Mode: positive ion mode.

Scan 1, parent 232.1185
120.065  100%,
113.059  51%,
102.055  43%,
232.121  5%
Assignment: Likely formula C10H17NO5 ([M+H]+, ion C10H18NO5+). (p = 0.94). Eluted at 2.2 min.
Structure candidates for C10H17NO5 [M+H]+, most likely first: CC(=CC(=O)N(O)CCCC(=O)O)CCO (in silico) (0.21); not listed (0.79)

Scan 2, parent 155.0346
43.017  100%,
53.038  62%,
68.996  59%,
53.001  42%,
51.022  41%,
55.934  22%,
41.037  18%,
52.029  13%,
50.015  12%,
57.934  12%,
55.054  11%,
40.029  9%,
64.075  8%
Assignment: Likely formula C7H6O4 ([M+H]+, ion C7H7O4+). (p = 0.98). Eluted at 2.2 min.
Structure candidates for C7H6O4 [M+H]+, most likely first: 6-methyl-4-oxopyran-2-carboxylic acid, Cc1cc(=O)cc(C(=O)O)o1 (0.07); 3,5-dihydroxybenzoic acid, O=C(O)c1cc(O)cc(O)c1 (0.04); 5-methyl-4-oxopyran-2-carboxylic acid, Cc1coc(C(=O)O)cc1=O (0.04); not listed (0.85)

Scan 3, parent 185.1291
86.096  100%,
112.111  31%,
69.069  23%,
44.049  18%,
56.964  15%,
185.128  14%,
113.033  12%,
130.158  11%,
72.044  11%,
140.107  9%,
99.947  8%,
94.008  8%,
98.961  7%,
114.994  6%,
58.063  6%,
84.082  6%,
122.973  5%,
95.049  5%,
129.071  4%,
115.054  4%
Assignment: Likely formula C9H16N2O2 ([M+H]+, ion C9H17N2O2+). Likely class: Carboxylic acids and derivatives. (p = 0.92). Eluted at 2.4 min.
Structure candidates for C9H16N2O2 [M+H]+, most likely first: 3-[(2S)-Butan-2-yl]-6-methylpiperazine-2,5-dione, CCC(C)C1NC(=O)C(C)NC1=O (0.31); 3-methyl-6-(2-methylpropyl)piperazine-2,5-dione, CC(C)CC1NC(=O)C(C)NC1=O (0.07); not listed (0.62)

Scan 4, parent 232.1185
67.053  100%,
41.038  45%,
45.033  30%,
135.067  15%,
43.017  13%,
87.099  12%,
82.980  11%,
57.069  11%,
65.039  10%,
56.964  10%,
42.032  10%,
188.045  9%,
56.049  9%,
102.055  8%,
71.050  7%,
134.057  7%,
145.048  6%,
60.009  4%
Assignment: Likely formula C10H17NO5 ([M+H]+, ion C10H18NO5+). (p = 0.91). Eluted at 2.3 min.
Structure candidates for C10H17NO5 [M+H]+, most likely first: CC(=CC(=O)N(O)CCCC(=O)O)CCO (in silico) (0.15); not listed (0.85)

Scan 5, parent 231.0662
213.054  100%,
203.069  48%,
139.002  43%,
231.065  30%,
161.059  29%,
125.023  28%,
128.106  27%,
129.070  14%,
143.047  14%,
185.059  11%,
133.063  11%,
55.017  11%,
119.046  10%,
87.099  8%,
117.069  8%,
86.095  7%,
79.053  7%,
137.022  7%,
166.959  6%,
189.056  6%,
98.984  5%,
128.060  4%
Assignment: The ion is C13H11O4+. (p = 0.99). Eluted at 2.3 min.

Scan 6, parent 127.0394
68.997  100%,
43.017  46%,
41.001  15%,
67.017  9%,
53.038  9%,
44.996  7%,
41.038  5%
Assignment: The ion is C6H7O3+. May be an in-source fragment. (p = 0.99). Eluted at 2.2 min.

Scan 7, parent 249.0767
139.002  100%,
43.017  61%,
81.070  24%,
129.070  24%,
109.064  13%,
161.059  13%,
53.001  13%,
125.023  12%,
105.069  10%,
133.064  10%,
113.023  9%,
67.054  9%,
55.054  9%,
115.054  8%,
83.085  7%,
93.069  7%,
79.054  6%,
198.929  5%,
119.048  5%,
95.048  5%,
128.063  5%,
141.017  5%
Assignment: Likely formula C13H12O5 ([M+H]+, ion C13H13O5+). (p = 0.91). Eluted at 2.3 min.

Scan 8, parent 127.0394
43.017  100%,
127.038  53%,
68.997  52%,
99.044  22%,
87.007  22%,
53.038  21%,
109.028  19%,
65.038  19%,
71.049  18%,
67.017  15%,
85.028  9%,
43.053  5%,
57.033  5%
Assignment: The ion is C6H7O3+. Likely class: Pyrans. (p = 0.99). Eluted at 2.2 min.

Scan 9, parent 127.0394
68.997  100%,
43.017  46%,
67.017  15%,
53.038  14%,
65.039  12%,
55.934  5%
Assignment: The ion is C6H7O3+. May be an in-source fragment. (p = 0.99). Eluted at 2.2 min.

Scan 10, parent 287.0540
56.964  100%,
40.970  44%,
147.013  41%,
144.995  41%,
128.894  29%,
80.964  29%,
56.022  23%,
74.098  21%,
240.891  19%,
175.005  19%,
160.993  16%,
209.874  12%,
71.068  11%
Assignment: No annotation. Eluted at 2.4 min.

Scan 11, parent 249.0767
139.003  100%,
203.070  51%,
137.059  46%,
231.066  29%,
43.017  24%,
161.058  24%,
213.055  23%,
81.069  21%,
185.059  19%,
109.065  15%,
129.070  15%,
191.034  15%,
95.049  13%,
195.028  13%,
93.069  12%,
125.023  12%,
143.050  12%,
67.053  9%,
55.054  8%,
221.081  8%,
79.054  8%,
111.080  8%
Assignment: Likely formula C13H12O5 ([M+H]+, ion C13H13O5+). (p = 0.93). Eluted at 2.3 min.

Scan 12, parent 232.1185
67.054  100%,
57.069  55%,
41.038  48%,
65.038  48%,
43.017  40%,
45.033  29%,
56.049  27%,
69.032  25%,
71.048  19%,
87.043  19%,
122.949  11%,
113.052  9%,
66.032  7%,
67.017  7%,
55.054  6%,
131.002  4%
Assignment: Likely formula C10H17NO5 ([M+H]+, ion C10H18NO5+). (p = 0.95). Eluted at 2.2 min.
Structure candidates for C10H17NO5 [M+H]+, most likely first: CC(=CC(=O)N(O)CCCC(=O)O)CCO (in silico) (0.15); not listed (0.85)

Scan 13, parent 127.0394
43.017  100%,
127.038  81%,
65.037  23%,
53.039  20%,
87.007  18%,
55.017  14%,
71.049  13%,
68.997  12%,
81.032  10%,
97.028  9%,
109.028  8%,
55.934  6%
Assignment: The ion is C6H7O3+. (p = 0.99). Eluted at 2.3 min.

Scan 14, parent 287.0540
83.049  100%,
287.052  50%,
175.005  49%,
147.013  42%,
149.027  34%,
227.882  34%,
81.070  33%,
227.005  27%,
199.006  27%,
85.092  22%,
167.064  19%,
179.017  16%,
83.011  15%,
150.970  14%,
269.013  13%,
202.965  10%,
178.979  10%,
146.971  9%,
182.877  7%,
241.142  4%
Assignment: Unassigned. Eluted at 2.3 min.

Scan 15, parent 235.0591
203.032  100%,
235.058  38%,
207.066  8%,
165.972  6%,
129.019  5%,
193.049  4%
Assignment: No annotation. Eluted at 2.3 min.

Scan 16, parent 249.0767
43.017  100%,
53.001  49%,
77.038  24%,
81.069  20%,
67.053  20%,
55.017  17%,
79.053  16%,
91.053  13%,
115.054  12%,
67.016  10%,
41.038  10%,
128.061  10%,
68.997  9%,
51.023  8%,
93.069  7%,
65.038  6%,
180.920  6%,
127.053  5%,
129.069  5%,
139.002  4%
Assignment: Likely formula C13H12O5 ([M+H]+, ion C13H13O5+). (p = 0.90). Eluted at 2.3 min.

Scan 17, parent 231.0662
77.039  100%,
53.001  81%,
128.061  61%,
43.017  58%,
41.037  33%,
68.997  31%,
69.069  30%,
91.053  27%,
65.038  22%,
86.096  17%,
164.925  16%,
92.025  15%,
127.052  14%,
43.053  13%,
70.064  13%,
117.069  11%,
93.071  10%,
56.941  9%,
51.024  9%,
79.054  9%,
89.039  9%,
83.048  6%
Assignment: Formula only (level 4): ion C13H11O4+; adduct uncertain. Co-elutes with scan 11, which gives this ion as a fragment: possibly formed in the source. Eluted at 2.3 min.

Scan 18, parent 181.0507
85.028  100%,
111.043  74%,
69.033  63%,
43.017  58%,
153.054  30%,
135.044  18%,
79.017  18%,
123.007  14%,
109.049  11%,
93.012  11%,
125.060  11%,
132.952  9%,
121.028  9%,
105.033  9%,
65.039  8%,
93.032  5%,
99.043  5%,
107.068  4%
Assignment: The ion is C9H9O4+. (p = 1.00). Eluted at 2.3 min.

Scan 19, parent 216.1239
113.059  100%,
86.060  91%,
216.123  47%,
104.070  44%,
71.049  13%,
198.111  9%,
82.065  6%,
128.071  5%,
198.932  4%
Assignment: Likely formula C10H17NO4 ([M+H]+, ion C10H18NO4+). Likely class: Carboxylic acids and derivatives. (p = 0.93). Eluted at 2.4 min.
Structure candidates for C10H17NO4 [M+H]+, most likely first: Fuscoatramide, CC(=CC(=O)NCCCC(=O)O)CCO (0.22); CC(=O)CCCC(=O)NCCCC(=O)O (in silico) (0.05); not listed (0.73)

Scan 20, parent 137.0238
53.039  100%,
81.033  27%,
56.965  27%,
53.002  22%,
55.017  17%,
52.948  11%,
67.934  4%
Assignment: The ion is C7H5O3+. (p = 1.00). Eluted at 2.2 min.

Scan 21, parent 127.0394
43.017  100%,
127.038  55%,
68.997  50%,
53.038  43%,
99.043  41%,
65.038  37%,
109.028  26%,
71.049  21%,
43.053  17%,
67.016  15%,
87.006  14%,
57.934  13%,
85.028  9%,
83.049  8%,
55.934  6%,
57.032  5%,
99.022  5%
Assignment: The ion is C6H7O3+. Likely class: Pyrans. (p = 0.99). Eluted at 2.3 min.

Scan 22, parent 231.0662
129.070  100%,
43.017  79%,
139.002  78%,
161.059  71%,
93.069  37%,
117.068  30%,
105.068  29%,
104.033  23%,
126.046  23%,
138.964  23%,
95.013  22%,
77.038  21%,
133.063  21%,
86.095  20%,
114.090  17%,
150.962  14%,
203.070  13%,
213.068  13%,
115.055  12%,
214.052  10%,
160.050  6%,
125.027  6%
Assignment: Level 4: C13H11O4+. Eluted at 2.3 min.

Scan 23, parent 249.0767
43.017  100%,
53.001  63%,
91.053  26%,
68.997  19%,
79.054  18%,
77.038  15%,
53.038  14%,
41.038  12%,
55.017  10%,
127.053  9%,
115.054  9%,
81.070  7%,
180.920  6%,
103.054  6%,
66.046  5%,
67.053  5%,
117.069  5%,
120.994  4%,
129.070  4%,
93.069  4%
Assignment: Likely formula C13H12O5 ([M+H]+, ion C13H13O5+). (p = 0.89). Eluted at 2.3 min.

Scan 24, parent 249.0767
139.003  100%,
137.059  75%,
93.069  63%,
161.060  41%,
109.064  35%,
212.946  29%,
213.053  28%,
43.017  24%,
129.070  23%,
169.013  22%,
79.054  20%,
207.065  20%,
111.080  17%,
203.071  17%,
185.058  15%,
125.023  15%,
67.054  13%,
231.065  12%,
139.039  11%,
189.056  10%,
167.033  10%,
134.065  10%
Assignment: Likely formula C13H12O5 ([M+H]+, ion C13H13O5+). (p = 0.91). Eluted at 2.4 min.

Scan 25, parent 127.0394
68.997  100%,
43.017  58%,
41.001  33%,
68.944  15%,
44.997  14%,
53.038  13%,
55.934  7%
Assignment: The ion is C6H7O3+. (p = 0.99). Eluted at 2.3 min.

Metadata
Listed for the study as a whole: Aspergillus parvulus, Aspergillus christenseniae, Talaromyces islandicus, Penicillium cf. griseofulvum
MS platform: 6545 Q-TOF LC/MS
Study: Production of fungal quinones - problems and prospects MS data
